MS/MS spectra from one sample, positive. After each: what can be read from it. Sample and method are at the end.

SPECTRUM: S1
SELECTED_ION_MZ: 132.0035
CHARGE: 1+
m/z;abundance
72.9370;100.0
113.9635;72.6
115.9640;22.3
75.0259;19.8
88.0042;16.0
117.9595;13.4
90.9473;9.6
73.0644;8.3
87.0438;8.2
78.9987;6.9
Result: Unknown. Eluted at 6.2 min.

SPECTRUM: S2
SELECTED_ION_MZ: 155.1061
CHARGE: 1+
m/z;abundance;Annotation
95.0854;100.0;C7H11+ (C2H4O2 lost)
113.9636;51.7;
109.1011;26.8;C8H13+ (CH2O2 lost)
72.9371;20.9;
67.0543;17.4;C5H7+ (C4H8O2 lost)
71.0491;12.0;C4H7O+ (C5H8O lost)
93.0698;9.5;C7H9+ (C2H6O2 lost)
137.0961;8.3;C9H13O+ (H2O lost)
96.0886;6.2;
81.0697;4.2;C6H9+ (C3H6O2 lost)
Result: Ion formula C9H15O2+; adduct and structure open. Eluted at 6.3 min.
Candidates, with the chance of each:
5-pentyl-3H-furan-2-one, CCCCCC1=CCC(=O)O1 as [M+H]+ (5%)
4-oxononanoic acid, CCCCCC(=O)CCC(=O)O as [M+H-H2O]+ (5%)
not listed (90%)

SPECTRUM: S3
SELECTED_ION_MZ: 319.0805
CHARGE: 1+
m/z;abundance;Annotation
153.0543;100.0;C8H9O3+
291.0852;45.4;C15H15O6+ (CO lost)
165.0184;43.1;C8H5O4+
139.0388;36.6;C7H7O3+
181.0492;7.8;C9H9O4+
Result: Best ion formula, uncertain: C16H15O7+. Eluted at 6.2 min.
Candidates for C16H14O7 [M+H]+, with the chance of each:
COc1c(O)ccc(C2COc3cc(O)cc(O)c3C2=O)c1O (9%)
COc1ccc(C2COc3cc(O)cc(O)c3C2=O)c(O)c1O (6%)
not listed (85%)

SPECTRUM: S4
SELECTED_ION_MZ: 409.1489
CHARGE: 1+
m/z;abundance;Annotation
125.0596;100.0;C7H9O2+
151.0388;55.5;C8H7O3+
177.0541;39.4;C10H9O3+
165.0545;32.4;C9H9O3+
167.0694;25.9;C9H11O3+
195.0645;24.1;C10H11O4+
135.0437;23.8;C8H7O2+
149.0594;23.7;C9H9O2+
153.0547;15.4;C8H9O3+
213.0755;15.1;C10H13O5+
Result: C20H25O9+; most likely C20H24O9 as [M+H]+. No structure assigned. Eluted at 6.3 min.
Candidates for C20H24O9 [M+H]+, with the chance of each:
COc1cc(C(=O)C(CO)Oc2ccc(C(O)C(O)CO)cc2OC)ccc1O (in silico) (8%)
COc1cc(C(O)C(CO)Oc2c(OC)cc(C(=O)CO)cc2OC)ccc1O (3%)
not listed (89%)

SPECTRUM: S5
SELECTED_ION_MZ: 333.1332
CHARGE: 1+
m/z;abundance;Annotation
137.0596;100.0;C8H9O2+
167.0701;94.1;C9H11O3+
149.0599;16.0;C9H9O2+
209.0817;4.5;
Result: Ion formula C18H21O6+; adduct and structure open. Eluted at 6.2 min.

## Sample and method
Listed for the study as a whole: Aspergillaceae sp., Meruliaceae sp.
MS platform: Q Exactive Plus
Study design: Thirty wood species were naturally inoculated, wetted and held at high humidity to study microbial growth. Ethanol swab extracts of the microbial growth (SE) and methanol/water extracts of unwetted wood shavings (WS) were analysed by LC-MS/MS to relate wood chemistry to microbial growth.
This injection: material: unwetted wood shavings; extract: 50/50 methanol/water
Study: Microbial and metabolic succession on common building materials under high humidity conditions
